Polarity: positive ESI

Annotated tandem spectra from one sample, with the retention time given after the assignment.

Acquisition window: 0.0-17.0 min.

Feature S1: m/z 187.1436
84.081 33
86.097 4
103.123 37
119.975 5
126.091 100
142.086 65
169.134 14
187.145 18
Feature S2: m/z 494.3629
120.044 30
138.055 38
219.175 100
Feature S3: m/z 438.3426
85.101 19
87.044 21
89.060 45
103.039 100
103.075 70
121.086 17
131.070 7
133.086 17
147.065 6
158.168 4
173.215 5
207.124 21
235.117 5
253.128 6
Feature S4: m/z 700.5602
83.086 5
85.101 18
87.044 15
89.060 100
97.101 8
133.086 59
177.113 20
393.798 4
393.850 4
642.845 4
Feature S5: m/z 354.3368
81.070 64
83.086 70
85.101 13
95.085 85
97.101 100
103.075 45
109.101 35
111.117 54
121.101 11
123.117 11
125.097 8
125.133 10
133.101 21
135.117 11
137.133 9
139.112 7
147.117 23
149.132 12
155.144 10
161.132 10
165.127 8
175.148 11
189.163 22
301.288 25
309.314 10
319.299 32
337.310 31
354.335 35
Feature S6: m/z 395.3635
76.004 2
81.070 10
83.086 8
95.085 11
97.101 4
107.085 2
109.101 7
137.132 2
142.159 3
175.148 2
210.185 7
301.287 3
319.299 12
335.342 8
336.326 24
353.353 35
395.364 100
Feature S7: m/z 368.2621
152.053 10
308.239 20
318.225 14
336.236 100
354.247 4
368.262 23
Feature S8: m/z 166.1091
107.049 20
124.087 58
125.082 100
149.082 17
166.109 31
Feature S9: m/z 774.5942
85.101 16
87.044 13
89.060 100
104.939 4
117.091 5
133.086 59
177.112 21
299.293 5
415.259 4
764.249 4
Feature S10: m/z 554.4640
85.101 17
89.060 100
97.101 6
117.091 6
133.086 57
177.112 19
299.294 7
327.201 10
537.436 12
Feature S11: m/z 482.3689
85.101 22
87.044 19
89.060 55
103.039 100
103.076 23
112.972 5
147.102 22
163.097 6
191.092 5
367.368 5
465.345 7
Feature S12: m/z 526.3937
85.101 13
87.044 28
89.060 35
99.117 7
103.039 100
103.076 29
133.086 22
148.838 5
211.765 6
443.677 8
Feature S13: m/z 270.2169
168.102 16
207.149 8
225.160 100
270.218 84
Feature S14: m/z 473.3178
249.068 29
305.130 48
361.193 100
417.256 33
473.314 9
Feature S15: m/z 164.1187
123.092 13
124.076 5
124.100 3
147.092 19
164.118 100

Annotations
S1 (187.1436): Composition C9H19N2O2+; not identified further. RT 15.4 min.
Annotated peaks: 84.081: C5H10N+; 86.097: C5H12N+; 103.123: C5H15N2+ loss of C4H4O2; 126.091: C7H12NO+ loss of C2H7NO; 142.086: C7H12NO2+ loss of C2H7N; 169.134: C9H17N2O+ loss of H2O; 187.145: C9H19N2O2+ (precursor)
S2 (494.3629): Ion formula probably C32H48NO3+. RT 15.4 min.
Annotated peaks: 120.044: C7H6NO+; 138.055: C7H8NO2+; 219.175: C15H23O+
S3 (438.3426): Ion C22H48NO7+, likely [M+NH4]+ of C22H44O7; structure open. RT 14.1 min.
Structure candidates for C22H44O7 [M+NH4]+, most likely first: 49% 3,6,9,12,15-Pentaoxaheptacosanoicacid, CCCCCCCCCCCCOCCOCCOCCOCCOCC(=O)O; 51% none of these
Annotated peaks: 85.101: C6H13+; 87.044: C4H7O2+; 89.060: C4H9O2+; 103.039: C4H7O3+; 103.075: C5H11O2+; 121.086: C5H13O3+; 131.070: C6H11O3+; 133.086: C6H13O3+; 147.065: C6H11O4+; 207.124: C9H19O5+; 235.117: C10H19O6+; 253.128: C10H21O7+
S4 (700.5602): Ion C36H78NO11+, likely [M+NH4]+ of C36H74O11; structure open. Class: Organooxygen compounds. Estimated probability 0.95. RT 15.0 min.
Structure candidates for C36H74O11 [M+NH4]+, most likely first: 50% CCCCCCCCCCCCCCCCOCCOCCOCCOCCOCCOCCOCCOCCOCCOCCO; 50% none of these
Annotated peaks: 83.086: C6H11+; 85.101: C6H13+; 87.044: C4H7O2+; 89.060: C4H9O2+; 97.101: C7H13+; 133.086: C6H13O3+; 177.113: C8H17O4+
S5 (354.3368): Composition C22H44NO2+; not identified further. RT 14.1 min.
Annotated peaks: 81.070: C6H9+; 83.086: C6H11+; 85.101: C6H13+; 95.085: C7H11+; 97.101: C7H13+; 103.075: C5H11O2+; 109.101: C8H13+; 111.117: C8H15+; 121.101: C9H13+; 123.117: C9H15+; 125.097: C8H13O+; 125.133: C9H17+; 133.101: C10H13+; 135.117: C10H15+; 137.133: C10H17+; 139.112: C9H15O+; 147.117: C11H15+; 149.132: C11H17+; 155.144: C10H19O+; 161.132: C12H17+; 165.127: C11H17O+; 175.148: C13H19+; 189.163: C14H21+; 301.288: C22H37+ loss of 2 H2O + NH3; 309.314: C21H41O+ loss of CH3NO; 319.299: C22H39O+ loss of H2O + NH3; 337.310: C22H41O2+ loss of NH3; 354.335: C22H44NO2+ (precursor)
S6 (395.3635): Composition C24H47N2O2+; not identified further. Estimated probability 0.95. RT 14.8 min.
Annotated peaks: 81.070: C6H9+; 83.086: C6H11+; 95.085: C7H11+; 97.101: C7H13+; 107.085: C8H11+; 109.101: C8H13+; 137.132: C10H17+; 142.159: C9H20N+; 175.148: C13H19+; 210.185: C13H24NO+; 319.299: C22H39O+ loss of C2H8N2O; 335.342: C22H43N2+ loss of C2H4O2; 336.326: C22H42NO+ loss of C2H5NO; 353.353: C22H45N2O+ loss of C2H2O; 395.364: C24H47N2O2+ (precursor)
S7 (368.2621): Ion C21H38NO2S+, likely [M+H]+ of C21H37NO2S; structure open. Class: Azoles. Estimated probability 0.97. RT 14.1 min.
Structure candidates for C21H37NO2S [M+H]+, most likely first: 15% CCCCCCCCCCCCCCCc1sc(C)nc1C(=O)OC (in silico); 6% CCCCCCCCCCCCCCCCc1scnc1C(=O)OC (in silico); 4% methyl 2-amino-5-pentadecylthiophene-3-carboxylate, CCCCCCCCCCCCCCCc1cc(C(=O)OC)c(N)s1; 75% none of these
Annotated peaks: 152.053: C8H10NS+; 308.239: C19H34NS+ loss of C2H4O2; 318.225: C20H32NS+ loss of CH6O2; 336.236: C20H34NOS+ loss of CH4O; 354.247: C20H36NO2S+ loss of CH2; 368.262: C21H38NO2S+ (precursor)
S8 (166.1091): Composition C7H12N5+; not identified further. Estimated probability 1.00. RT 15.4 min.
Annotated peaks: 124.087: C6H10N3+ loss of CH2N2; 125.082: C5H9N4+ loss of C2H3N; 149.082: C7H9N4+ loss of NH3; 166.109: C7H12N5+ (precursor)
S9 (774.5942): Ion C39H84NO13+, likely [M+NH4]+ of C39H80O13; structure open. Class: Organooxygen compounds. RT 14.4 min.
Structure candidates for C39H80O13 [M+NH4]+, most likely first: 49% CCCCCCCCCCCCCCCOCCOCCOCCOCCOCCOCCOCCOCCOCCOCCOCCOCCO; 51% none of these
Annotated peaks: 85.101: C6H13+; 87.044: C4H7O2+; 89.060: C4H9O2+; 117.091: C6H13O2+; 133.086: C6H13O3+; 177.112: C8H17O4+; 299.293: C19H39O2+
S10 (554.4640): Level 3: related to the [M+NH4]+ ion of Polidocanol, CCCCCCCCCCCCOCCOCCOCCOCCOCCOCCOCCOCCOCCO, with -CH2O2 (-46.0055 Da). So [M+NH4]+ of C29H60O8. The formula is firmer than the structure. RT 14.3 min.
Annotated peaks: 85.101: C6H13+; 97.101: C7H13+; 117.091: C6H13O2+; 327.201: C14H31O8+; 537.436: C29H61O8+ loss of NH3
S11 (482.3689): Ion C24H52NO8+, likely [M+NH4]+ of C24H48O8; structure open. Class: Carboxylic acids and derivatives. Estimated probability 0.98. RT 14.1 min.
Structure candidates for C24H48O8 [M+NH4]+, most likely first: 51% 3,6,9,12,15,18-Hexaoxatriacontanoic acid, CCCCCCCCCCCCOCCOCCOCCOCCOCCOCC(=O)O; 49% none of these
Annotated peaks: 85.101: C6H13+; 87.044: C4H7O2+; 89.060: C4H9O2+; 103.039: C4H7O3+; 103.076: C5H11O2+; 147.102: C7H15O3+; 163.097: C7H15O4+; 191.092: C8H15O5+
S12 (526.3937): Ion C26H56NO9+, likely [M+NH4]+ of C26H52O9; structure open. Class: Carboxylic acids and derivatives. RT 14.0 min.
Structure candidates for C26H52O9 [M+NH4]+, most likely first: 24% CCCCCCCCCCCCOCCOCCOCCOCCOCCOCCOCC(=O)O; 76% none of these
Annotated peaks: 85.101: C6H13+; 87.044: C4H7O2+; 89.060: C4H9O2+; 99.117: C7H15+; 103.039: C4H7O3+; 103.076: C5H11O2+; 133.086: C6H13O3+
S13 (270.2169): Ion C14H28N3O2+, likely [M+H]+ of C14H27N3O2; structure open. RT 15.5 min.
Annotated peaks: 168.102: C9H14NO2+; 207.149: C12H19N2O+ loss of C2H9NO; 225.160: C12H21N2O2+ loss of C2H7N; 270.218: C14H28N3O2+ (precursor)
S14 (473.3178): Ion C29H46O3P+, likely [M+H]+ of C29H45O3P; structure open. Class: Benzene and substituted derivatives. Estimated probability 0.93. RT 14.3 min.
Structure candidates for C29H45O3P [M+H]+, most likely first: 25% CC(C)(C)c1ccc(OP(C)(=O)Oc2ccc(C(C)(C)C)cc2C(C)(C)C)c(C(C)(C)C)c1; 14% bis(2,4-ditert-butylphenyl) methyl phosphite, COP(Oc1ccc(C(C)(C)C)cc1C(C)(C)C)Oc1ccc(C(C)(C)C)cc1C(C)(C)C; 11% Cc1cc(C(C)(C)C)c(OP(O)Oc2ccc(C(C)(C)C)cc2C(C)(C)C)c(C(C)(C)C)c1; 50% none of these
Annotated peaks: 249.068: C13H14O3P+; 305.130: C17H22O3P+; 361.193: C21H30O3P+; 417.256: C25H38O3P+ loss of C4H8; 473.314: C29H46O3P+ (precursor)
S15 (164.1187): Composition C9H14N3+; not identified further. RT 15.3 min.
Annotated peaks: 123.092: C7H11N2+ loss of C2H3N; 147.092: C9H11N2+ loss of NH3; 164.118: C9H14N3+ (precursor)
